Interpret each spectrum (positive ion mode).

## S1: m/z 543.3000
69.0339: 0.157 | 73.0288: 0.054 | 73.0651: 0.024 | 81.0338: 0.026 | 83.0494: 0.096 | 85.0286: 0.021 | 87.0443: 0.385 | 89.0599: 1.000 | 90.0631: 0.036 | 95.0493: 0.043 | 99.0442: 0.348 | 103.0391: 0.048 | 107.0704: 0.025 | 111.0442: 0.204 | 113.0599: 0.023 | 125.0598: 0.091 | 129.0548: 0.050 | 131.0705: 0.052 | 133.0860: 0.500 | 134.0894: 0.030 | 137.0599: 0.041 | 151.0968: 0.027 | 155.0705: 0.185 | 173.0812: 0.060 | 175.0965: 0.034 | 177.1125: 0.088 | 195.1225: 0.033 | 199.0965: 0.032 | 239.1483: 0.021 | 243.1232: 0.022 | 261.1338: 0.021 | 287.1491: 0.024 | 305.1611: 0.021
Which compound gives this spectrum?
Composition C24H47O13+; not identified further. Retention time: 2.0 min.
Fragment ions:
- 69.0339 C4H5O+
- 73.0288 C3H5O2+
- 83.0494 C5H7O+
- 87.0443 C4H7O2+
- 89.0599 C4H9O2+
- 95.0493 C6H7O+
- 99.0442 C5H7O2+
- 103.0391 C4H7O3+
- 111.0442 C6H7O2+
- 125.0598 C7H9O2+
- 129.0548 C6H9O3+
- 131.0705 C6H11O3+
- 133.0860 C6H13O3+
- 137.0599 C8H9O2+
- 155.0705 C8H11O3+
- 173.0812 C8H13O4+
- 177.1125 C8H17O4+

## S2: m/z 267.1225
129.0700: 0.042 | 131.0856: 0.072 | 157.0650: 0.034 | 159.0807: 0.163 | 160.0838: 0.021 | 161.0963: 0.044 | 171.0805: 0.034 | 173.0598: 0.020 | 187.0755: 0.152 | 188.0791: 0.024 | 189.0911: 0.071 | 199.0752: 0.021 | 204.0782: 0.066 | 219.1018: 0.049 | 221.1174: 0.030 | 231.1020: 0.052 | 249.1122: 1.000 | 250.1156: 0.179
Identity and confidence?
C14H19O5+; most likely C14H18O5 as [M+H]+. No structure assigned. Retention time: 2.0 min.
Fragment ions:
- 129.0700 C10H9+
- 131.0856 C10H11+
- 159.0807 C11H11O+
- 161.0963 C11H13O+
- 187.0755 C12H11O2+
- 189.0911 C12H13O2+
- 219.1018 C13H15O3+
- 231.1020 C14H15O3+
- 249.1122 C14H17O4+

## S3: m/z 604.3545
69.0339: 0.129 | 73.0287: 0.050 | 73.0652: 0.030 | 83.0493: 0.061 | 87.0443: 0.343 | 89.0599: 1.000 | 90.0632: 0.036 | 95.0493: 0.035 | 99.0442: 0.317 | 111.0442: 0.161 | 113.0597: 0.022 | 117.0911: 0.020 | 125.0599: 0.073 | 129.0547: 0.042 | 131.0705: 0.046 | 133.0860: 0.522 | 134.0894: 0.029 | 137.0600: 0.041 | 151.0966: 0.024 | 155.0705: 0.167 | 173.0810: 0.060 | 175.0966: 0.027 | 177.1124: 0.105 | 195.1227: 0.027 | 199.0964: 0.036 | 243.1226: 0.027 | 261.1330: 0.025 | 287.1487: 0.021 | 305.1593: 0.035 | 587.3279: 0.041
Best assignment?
C26H54NO14+; most likely C26H50O14 as [M+NH4]+. No structure assigned. Retention time: 2.0 min.
Fragment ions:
- 69.0339 C4H5O+
- 73.0287 C3H5O2+
- 83.0493 C5H7O+
- 87.0443 C4H7O2+
- 89.0599 C4H9O2+
- 99.0442 C5H7O2+
- 111.0442 C6H7O2+
- 125.0599 C7H9O2+
- 129.0547 C6H9O3+
- 131.0705 C6H11O3+
- 133.0860 C6H13O3+
- 137.0600 C8H9O2+
- 155.0705 C8H11O3+
- 173.0810 C8H13O4+
- 177.1124 C8H17O4+
- 587.3279 C26H51O14+

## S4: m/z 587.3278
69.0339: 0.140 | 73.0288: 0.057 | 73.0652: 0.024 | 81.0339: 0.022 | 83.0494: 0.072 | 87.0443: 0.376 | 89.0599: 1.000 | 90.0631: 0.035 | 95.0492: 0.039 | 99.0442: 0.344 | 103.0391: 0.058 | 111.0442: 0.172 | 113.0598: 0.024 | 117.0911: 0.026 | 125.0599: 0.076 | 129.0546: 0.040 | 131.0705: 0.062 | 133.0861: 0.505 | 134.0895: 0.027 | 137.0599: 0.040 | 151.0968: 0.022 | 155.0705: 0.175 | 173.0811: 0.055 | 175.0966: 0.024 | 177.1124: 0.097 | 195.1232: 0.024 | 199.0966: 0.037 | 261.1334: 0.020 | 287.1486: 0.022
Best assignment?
Composition C26H51O14+; not identified further. Retention time: 2.0 min.
Fragment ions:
- 69.0339 C4H5O+
- 73.0288 C3H5O2+
- 83.0494 C5H7O+
- 87.0443 C4H7O2+
- 89.0599 C4H9O2+
- 99.0442 C5H7O2+
- 103.0391 C4H7O3+
- 111.0442 C6H7O2+
- 125.0599 C7H9O2+
- 131.0705 C6H11O3+
- 133.0861 C6H13O3+
- 155.0705 C8H11O3+
- 173.0811 C8H13O4+
- 177.1124 C8H17O4+

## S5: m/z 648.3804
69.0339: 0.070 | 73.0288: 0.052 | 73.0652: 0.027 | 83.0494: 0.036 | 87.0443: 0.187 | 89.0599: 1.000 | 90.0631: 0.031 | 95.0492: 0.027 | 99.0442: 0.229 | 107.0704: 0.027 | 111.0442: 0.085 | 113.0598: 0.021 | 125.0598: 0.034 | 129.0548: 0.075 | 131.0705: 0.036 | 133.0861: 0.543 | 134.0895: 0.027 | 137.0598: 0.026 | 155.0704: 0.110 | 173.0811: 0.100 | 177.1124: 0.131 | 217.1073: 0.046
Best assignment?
C28H58NO15+; most likely C28H54O15 as [M+NH4]+. No structure assigned. Retention time: 2.1 min.
Candidates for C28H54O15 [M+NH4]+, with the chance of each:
- OCCOCCOCCOCCOCCOCCOC1COC2C(OCCOCCOCCOCCOCCO)COC12 (in silico), p=0.14
- none of these, p=0.86
Fragment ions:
- 69.0339 C4H5O+
- 73.0288 C3H5O2+
- 87.0443 C4H7O2+
- 89.0599 C4H9O2+
- 99.0442 C5H7O2+
- 111.0442 C6H7O2+
- 129.0548 C6H9O3+
- 133.0861 C6H13O3+
- 155.0704 C8H11O3+
- 173.0811 C8H13O4+
- 177.1124 C8H17O4+
- 217.1073 C10H17O5+

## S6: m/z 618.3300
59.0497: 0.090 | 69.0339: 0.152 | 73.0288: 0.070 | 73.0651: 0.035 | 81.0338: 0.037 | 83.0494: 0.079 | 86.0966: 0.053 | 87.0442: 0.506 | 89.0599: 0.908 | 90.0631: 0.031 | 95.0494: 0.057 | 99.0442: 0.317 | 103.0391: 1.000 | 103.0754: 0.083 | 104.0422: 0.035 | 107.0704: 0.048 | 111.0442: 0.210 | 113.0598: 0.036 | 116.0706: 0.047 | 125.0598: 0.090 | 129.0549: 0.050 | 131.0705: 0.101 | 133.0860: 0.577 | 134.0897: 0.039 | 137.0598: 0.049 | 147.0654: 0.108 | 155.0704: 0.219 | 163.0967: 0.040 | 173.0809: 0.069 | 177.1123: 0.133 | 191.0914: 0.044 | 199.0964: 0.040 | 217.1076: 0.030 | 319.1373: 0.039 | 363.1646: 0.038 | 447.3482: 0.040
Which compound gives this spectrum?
C26H52NO15+; most likely C26H48O15 as [M+NH4]+. No structure assigned. Likely class: Furofurans. Retention time: 2.1 min.
Fragment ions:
- 59.0497 C3H7O+
- 69.0339 C4H5O+
- 73.0288 C3H5O2+
- 83.0494 C5H7O+
- 87.0442 C4H7O2+
- 89.0599 C4H9O2+
- 95.0494 C6H7O+
- 99.0442 C5H7O2+
- 103.0391 C4H7O3+
- 103.0754 C5H11O2+
- 107.0704 C4H11O3+
- 111.0442 C6H7O2+
- 125.0598 C7H9O2+
- 129.0549 C6H9O3+
- 131.0705 C6H11O3+
- 133.0860 C6H13O3+
- 137.0598 C8H9O2+
- 147.0654 C6H11O4+
- 155.0704 C8H11O3+
- 173.0809 C8H13O4+
- 177.1123 C8H17O4+
- 191.0914 C8H15O5+
- 199.0964 C10H15O4+

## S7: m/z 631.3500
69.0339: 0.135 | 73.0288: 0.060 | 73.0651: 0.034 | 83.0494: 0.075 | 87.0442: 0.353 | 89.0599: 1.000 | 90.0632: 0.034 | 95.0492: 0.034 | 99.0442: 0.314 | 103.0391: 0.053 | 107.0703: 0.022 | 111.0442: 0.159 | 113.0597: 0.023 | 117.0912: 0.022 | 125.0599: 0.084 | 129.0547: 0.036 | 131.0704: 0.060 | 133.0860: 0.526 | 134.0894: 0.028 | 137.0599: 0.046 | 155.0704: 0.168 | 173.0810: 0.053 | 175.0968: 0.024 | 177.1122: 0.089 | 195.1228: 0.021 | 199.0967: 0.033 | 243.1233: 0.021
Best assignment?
Composition C28H55O15+; not identified further. Retention time: 2.1 min.
Fragment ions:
- 69.0339 C4H5O+
- 73.0288 C3H5O2+
- 83.0494 C5H7O+
- 87.0442 C4H7O2+
- 89.0599 C4H9O2+
- 99.0442 C5H7O2+
- 103.0391 C4H7O3+
- 111.0442 C6H7O2+
- 125.0599 C7H9O2+
- 131.0704 C6H11O3+
- 133.0860 C6H13O3+
- 137.0599 C8H9O2+
- 155.0704 C8H11O3+
- 173.0810 C8H13O4+
- 177.1122 C8H17O4+

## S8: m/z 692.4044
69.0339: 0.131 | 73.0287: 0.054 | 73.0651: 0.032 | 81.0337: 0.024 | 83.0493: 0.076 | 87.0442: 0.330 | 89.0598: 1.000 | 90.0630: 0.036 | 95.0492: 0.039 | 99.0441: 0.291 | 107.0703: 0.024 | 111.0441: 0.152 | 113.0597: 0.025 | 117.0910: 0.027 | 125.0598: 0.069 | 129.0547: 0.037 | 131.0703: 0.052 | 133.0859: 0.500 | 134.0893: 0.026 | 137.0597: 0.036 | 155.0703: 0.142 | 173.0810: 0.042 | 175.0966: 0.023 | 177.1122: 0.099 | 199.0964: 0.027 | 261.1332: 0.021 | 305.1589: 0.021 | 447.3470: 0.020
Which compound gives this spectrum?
C30H62NO16+; most likely C30H58O16 as [M+NH4]+. No structure assigned. Retention time: 2.1 min.
Fragment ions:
- 69.0339 C4H5O+
- 73.0287 C3H5O2+
- 83.0493 C5H7O+
- 87.0442 C4H7O2+
- 89.0598 C4H9O2+
- 99.0441 C5H7O2+
- 111.0441 C6H7O2+
- 125.0598 C7H9O2+
- 131.0703 C6H11O3+
- 133.0859 C6H13O3+
- 155.0703 C8H11O3+
- 173.0810 C8H13O4+
- 177.1122 C8H17O4+

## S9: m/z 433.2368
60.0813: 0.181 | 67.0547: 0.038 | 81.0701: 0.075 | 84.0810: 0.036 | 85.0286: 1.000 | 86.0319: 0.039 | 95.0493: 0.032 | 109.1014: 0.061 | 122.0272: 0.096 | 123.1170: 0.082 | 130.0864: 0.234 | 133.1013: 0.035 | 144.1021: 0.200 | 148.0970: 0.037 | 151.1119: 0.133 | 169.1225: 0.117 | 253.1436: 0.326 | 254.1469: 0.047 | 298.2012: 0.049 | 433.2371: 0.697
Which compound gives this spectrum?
C20H37N2O6S+; most likely C20H36N2O6S as [M+H]+. No structure assigned. Retention time: 2.1 min.
Candidates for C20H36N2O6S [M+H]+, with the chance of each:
- CCCCCC=CC(CC(=O)OC(CC(=O)[O-])C[N+](C)(C)C)SCC(N)C(=O)O (in silico), p=0.14
- CCCCCC=CC(CC(=O)OC(CCC(=O)[O-])[N+](C)(C)C)SCC(N)C(=O)O (in silico), p=0.03
- none of these, p=0.83
Fragment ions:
- 60.0813 C3H10N+
- 81.0701 C6H9+
- 85.0286 C4H5O2+
- 109.1014 C8H13+
- 122.0272 C3H8NO2S+
- 123.1170 C9H15+
- 130.0864 C6H12NO2+
- 144.1021 C7H14NO2+
- 151.1119 C10H15O+
- 169.1225 C10H17O2+
- 253.1436 C14H21O4+
- 298.2012 C16H28NO4+
- 433.2371 precursor

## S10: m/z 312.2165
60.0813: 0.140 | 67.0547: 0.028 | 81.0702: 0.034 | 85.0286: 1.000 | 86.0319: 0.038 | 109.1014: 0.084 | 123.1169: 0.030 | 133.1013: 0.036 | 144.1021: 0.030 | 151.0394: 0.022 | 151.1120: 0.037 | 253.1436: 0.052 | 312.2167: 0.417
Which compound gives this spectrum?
[M+H]+ of CAR 10:2, C17H29NO4 (rule-based lipid annotation). Double-bond position and branching are not determined. Retention time: 2.1 min.
Fragment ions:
- 60.0813 C3H10N+
- 85.0286 C4H5O2+
- 109.1014 C8H13+
- 253.1436 C14H21O4+
- 312.2167 precursor

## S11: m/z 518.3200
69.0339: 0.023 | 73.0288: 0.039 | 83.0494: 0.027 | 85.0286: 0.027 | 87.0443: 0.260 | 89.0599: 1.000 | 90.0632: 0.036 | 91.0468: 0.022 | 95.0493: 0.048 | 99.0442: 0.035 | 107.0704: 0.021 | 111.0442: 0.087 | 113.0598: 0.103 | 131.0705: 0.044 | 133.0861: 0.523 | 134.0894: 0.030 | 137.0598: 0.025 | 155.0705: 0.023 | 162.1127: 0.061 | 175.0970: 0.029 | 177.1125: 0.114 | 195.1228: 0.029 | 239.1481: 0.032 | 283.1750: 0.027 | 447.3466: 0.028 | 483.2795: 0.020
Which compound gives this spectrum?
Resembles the [M+NH4]+ spectrum of undecaethylene glycol (OCCOCCOCCOCCOCCOCCOCCOCCOCCOCCOCCO, m/z 520.3328); the precursor differs by -H2. (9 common, 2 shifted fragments) That gives C22H44O12 ([M+NH4]+). The link is tentative. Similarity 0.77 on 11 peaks. Retention time: 2.2 min.
Fragment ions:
- 85.0286 C4H5O2+
- 87.0443 C4H7O2+
- 89.0599 C4H9O2+
- 131.0705 C6H11O3+
- 133.0861 C6H13O3+
- 175.0970 C8H15O4+
- 177.1125 C8H17O4+

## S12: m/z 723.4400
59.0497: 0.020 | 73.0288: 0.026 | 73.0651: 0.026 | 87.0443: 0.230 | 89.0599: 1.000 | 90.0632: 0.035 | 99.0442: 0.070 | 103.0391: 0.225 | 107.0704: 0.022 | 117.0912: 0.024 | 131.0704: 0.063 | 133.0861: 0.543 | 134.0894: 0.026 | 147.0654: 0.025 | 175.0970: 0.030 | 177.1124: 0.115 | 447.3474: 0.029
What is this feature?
C32H66O17, seen as [M+H]+; assigned to HO-PEG16-OH, OCCOCCOCCOCCOCCOCCOCCOCCOCCOCCOCCOCCOCCOCCOCCOCCO. Likely class: Organooxygen compounds. Retention time: 2.3 min.
Candidates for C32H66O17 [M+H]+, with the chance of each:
- HO-PEG16-OH, OCCOCCOCCOCCOCCOCCOCCOCCOCCOCCOCCOCCOCCOCCOCCOCCO, p=0.93
- none of these, p=0.07
Fragment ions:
- 87.0443 C4H7O2+
- 89.0599 C4H9O2+ (piece *CCOCCO)
- 99.0442 C5H7O2+
- 103.0391 C4H7O3+
- 131.0704 C6H11O3+
- 133.0861 C6H13O3+ (piece *CCOCCOCCO)
- 177.1124 C8H17O4+ (piece *CCOCCOCCOCCO)

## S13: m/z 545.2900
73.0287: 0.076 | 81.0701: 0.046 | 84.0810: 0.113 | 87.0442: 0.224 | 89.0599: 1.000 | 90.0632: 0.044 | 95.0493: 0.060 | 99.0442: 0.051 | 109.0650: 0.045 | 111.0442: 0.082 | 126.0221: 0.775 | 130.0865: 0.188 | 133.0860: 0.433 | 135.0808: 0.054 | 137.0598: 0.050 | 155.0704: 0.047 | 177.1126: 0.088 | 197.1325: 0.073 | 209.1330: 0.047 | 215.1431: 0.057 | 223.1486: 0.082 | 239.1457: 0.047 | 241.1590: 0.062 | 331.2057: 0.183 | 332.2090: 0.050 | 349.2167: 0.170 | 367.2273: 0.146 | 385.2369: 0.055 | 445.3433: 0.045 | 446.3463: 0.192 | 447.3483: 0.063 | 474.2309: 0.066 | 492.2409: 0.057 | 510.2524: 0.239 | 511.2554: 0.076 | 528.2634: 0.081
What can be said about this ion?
C26H45N2O8S+; most likely C26H41NO8S as [M+NH4]+. No structure assigned. Retention time: 2.3 min.
Candidates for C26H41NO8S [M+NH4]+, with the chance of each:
- CC(CCC(=O)NCCS(=O)(=O)O)C1CCC2C3C(=O)CC4CC(O)CC(=O)C4(C)C3CC(O)C12C (in silico), p=0.07
- CC(CCC(=O)NCCS(=O)(=O)O)C1CCC2C3C(=O)CC4CC(=O)C(O)CC4(C)C3CC(O)C12C (in silico), p=0.04
- none of these, p=0.89
Fragment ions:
- 73.0287 C3H5O2+
- 81.0701 C6H9+
- 84.0810 C5H10N+
- 87.0442 C4H7O2+
- 89.0599 C4H9O2+
- 95.0493 C6H7O+
- 99.0442 C5H7O2+
- 109.0650 C7H9O+
- 111.0442 C6H7O2+
- 126.0221 C2H8NO3S+
- 130.0865 C6H12NO2+
- 133.0860 C6H13O3+
- 135.0808 C9H11O+
- 137.0598 C8H9O2+
- 155.0704 C8H11O3+
- 177.1126 C8H17O4+
- 197.1325 C15H17+
- 215.1431 C15H19O+
- 239.1457 C14H23OS+
- 241.1590 C17H21O+
- 474.2309 C26H36NO5S+
- 492.2409 C26H38NO6S+
- 510.2524 C26H40NO7S+
- 528.2634 C26H42NO8S+

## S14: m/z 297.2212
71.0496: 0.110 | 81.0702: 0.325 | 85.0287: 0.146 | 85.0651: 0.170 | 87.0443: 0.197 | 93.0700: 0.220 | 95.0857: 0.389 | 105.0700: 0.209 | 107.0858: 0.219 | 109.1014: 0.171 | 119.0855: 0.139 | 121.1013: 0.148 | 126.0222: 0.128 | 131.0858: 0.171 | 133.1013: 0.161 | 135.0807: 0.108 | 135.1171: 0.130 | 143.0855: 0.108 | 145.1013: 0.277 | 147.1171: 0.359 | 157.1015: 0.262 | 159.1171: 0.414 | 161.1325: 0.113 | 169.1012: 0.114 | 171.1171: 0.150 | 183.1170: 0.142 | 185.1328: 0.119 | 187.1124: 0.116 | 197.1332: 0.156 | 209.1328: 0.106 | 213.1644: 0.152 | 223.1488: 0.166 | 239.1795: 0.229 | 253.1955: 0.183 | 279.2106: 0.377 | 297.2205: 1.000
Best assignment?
Composition C21H29O+; not identified further. Likely class: Steroids and steroid derivatives. Retention time: 2.4 min.
Fragment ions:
- 71.0496 C4H7O+
- 81.0702 C6H9+
- 85.0651 C5H9O+
- 93.0700 C7H9+
- 95.0857 C7H11+
- 105.0700 C8H9+
- 107.0858 C8H11+
- 109.1014 C8H13+
- 119.0855 C9H11+
- 121.1013 C9H13+
- 131.0858 C10H11+
- 133.1013 C10H13+
- 135.0807 C9H11O+
- 135.1171 C10H15+
- 143.0855 C11H11+
- 145.1013 C11H13+
- 147.1171 C11H15+
- 157.1015 C12H13+
- 159.1171 C12H15+
- 161.1325 C12H17+
- 169.1012 C13H13+
- 171.1171 C13H15+
- 183.1170 C14H15+
- 185.1328 C14H17+
- 187.1124 C13H15O+
- 197.1332 C15H17+
- 209.1328 C16H17+
- 213.1644 C16H21+
- 223.1488 C17H19+
- 239.1795 C18H23+
- 253.1955 C19H25+
- 279.2106 C21H27+
- 297.2205 precursor

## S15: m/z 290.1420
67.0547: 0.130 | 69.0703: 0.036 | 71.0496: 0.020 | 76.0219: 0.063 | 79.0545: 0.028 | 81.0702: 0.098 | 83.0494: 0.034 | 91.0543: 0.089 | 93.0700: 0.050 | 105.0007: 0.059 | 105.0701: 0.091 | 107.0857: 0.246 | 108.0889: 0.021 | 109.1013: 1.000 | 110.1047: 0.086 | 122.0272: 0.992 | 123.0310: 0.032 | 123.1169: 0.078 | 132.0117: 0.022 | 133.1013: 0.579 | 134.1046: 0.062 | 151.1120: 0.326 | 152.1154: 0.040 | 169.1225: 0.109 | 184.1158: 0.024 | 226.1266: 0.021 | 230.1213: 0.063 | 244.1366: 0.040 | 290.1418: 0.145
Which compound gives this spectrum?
C13H24NO4S+; most likely C13H23NO4S as [M+H]+. No structure assigned. Likely class: Carboxylic acids and derivatives. Retention time: 2.4 min.
Fragment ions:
- 67.0547 C5H7+
- 76.0219 C2H6NS+
- 81.0702 C6H9+
- 91.0543 C7H7+
- 93.0700 C7H9+
- 105.0007 C3H5O2S+
- 105.0701 C8H9+
- 107.0857 C8H11+
- 109.1013 C8H13+
- 122.0272 C3H8NO2S+
- 123.1169 C9H15+
- 133.1013 C10H13+
- 151.1120 C10H15O+
- 169.1225 C10H17O2+
- 230.1213 C11H20NO2S+
- 244.1366 C12H22NO2S+
- 290.1418 precursor

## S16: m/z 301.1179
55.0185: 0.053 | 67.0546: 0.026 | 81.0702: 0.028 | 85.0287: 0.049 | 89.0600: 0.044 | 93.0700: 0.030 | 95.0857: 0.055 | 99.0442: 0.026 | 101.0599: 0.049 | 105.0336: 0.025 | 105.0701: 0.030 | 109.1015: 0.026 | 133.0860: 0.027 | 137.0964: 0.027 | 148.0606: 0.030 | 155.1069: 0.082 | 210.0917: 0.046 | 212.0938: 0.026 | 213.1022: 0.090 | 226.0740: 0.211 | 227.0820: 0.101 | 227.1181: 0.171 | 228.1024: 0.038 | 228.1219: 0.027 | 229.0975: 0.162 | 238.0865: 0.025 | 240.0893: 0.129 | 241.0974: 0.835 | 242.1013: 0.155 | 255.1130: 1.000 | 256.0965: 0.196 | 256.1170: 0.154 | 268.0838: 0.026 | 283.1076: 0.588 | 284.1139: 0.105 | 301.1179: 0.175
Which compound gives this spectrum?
C16H17N2O4+; most likely C16H16N2O4 as [M+H]+. No structure assigned. Retention time: 2.5 min.
Candidates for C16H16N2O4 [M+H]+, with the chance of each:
- C=CC1=C(C)C(=CC2=NC(=O)C(CCC(=O)O)=C2C)NC1=O, p=0.15
- none of these, p=0.85
Fragment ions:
- 55.0185 C3H3O+
- 85.0287 C4H5O2+
- 95.0857 C7H11+
- 101.0599 C5H9O2+
- 210.0917 C14H12NO+
- 213.1022 C13H13N2O+
- 226.0740 C13H10N2O2+•
- 227.0820 C13H11N2O2+
- 227.1181 C14H15N2O+
- 229.0975 C13H13N2O2+
- 240.0893 C14H12N2O2+•
- 241.0974 C14H13N2O2+
- 255.1130 C15H15N2O2+
- 256.0965 C15H14NO3+
- 283.1076 C16H15N2O3+
- 301.1179 precursor

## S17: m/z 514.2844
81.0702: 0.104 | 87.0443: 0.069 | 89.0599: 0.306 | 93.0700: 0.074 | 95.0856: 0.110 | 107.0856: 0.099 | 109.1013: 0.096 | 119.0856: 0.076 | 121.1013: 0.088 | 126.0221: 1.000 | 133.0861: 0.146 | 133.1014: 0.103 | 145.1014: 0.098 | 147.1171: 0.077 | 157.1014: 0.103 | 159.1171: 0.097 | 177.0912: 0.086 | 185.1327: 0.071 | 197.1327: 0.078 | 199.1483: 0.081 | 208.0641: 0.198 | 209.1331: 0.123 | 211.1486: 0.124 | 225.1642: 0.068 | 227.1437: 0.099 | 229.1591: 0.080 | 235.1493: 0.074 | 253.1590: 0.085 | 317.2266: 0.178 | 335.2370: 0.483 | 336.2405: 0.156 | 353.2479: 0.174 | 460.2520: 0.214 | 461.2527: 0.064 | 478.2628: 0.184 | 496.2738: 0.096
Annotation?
C26H44NO7S+; most likely C26H43NO7S as [M+H]+. No structure assigned. Likely class: Steroids and steroid derivatives. Retention time: 2.5 min.
Fragment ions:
- 81.0702 C6H9+
- 87.0443 C4H7O2+
- 93.0700 C7H9+
- 95.0856 C7H11+
- 107.0856 C8H11+
- 109.1013 C8H13+
- 119.0856 C9H11+
- 121.1013 C9H13+
- 126.0221 C2H8NO3S+
- 133.1014 C10H13+
- 145.1014 C11H13+
- 147.1171 C11H15+
- 157.1014 C12H13+
- 159.1171 C12H15+
- 177.0912 C11H13O2+
- 185.1327 C14H17+
- 197.1327 C15H17+
- 199.1483 C15H19+
- 208.0641 C7H14NO4S+
- 209.1331 C16H17+
- 211.1486 C16H19+
- 225.1642 C17H21+
- 227.1437 C16H19O+
- 229.1591 C16H21O+
- 235.1493 C18H19+
- 253.1590 C18H21O+
- 317.2266 C24H29+
- 335.2370 C24H31O+
- 353.2479 C24H33O2+
- 460.2520 C26H38NO4S+
- 478.2628 C26H40NO5S+
- 496.2738 C26H42NO6S+

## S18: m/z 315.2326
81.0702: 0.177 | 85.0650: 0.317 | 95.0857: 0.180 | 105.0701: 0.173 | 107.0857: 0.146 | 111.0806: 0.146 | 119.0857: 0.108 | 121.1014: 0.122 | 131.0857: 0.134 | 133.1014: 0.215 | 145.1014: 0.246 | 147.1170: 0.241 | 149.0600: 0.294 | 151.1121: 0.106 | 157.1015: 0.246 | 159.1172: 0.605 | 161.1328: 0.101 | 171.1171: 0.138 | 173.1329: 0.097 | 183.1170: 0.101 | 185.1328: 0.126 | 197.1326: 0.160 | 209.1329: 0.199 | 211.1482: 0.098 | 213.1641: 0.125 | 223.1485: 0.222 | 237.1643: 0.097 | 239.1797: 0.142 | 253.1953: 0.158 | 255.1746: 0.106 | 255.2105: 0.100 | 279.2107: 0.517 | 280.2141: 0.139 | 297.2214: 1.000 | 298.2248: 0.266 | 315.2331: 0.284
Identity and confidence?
Composition C21H31O2+; not identified further. Likely class: Steroids and steroid derivatives. Retention time: 2.6 min.
Fragment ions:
- 81.0702 C6H9+
- 85.0650 C5H9O+
- 95.0857 C7H11+
- 105.0701 C8H9+
- 107.0857 C8H11+
- 111.0806 C7H11O+
- 119.0857 C9H11+
- 121.1014 C9H13+
- 131.0857 C10H11+
- 133.1014 C10H13+
- 145.1014 C11H13+
- 147.1170 C11H15+
- 149.0600 C9H9O2+
- 151.1121 C10H15O+
- 157.1015 C12H13+
- 159.1172 C12H15+
- 161.1328 C12H17+
- 171.1171 C13H15+
- 173.1329 C13H17+
- 183.1170 C14H15+
- 185.1328 C14H17+
- 197.1326 C15H17+
- 211.1482 C16H19+
- 213.1641 C16H21+
- 237.1643 C18H21+
- 239.1797 C18H23+
- 253.1953 C19H25+
- 255.1746 C18H23O+
- 255.2105 C19H27+
- 279.2107 C21H27+
- 297.2214 C21H29O+
- 315.2331 precursor

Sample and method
Species: Homo sapiens
Instrument: Q Exactive
Method: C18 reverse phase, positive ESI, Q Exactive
Material: feces
Extract: ethanol-water (9:1)
Time: day 7
Accession: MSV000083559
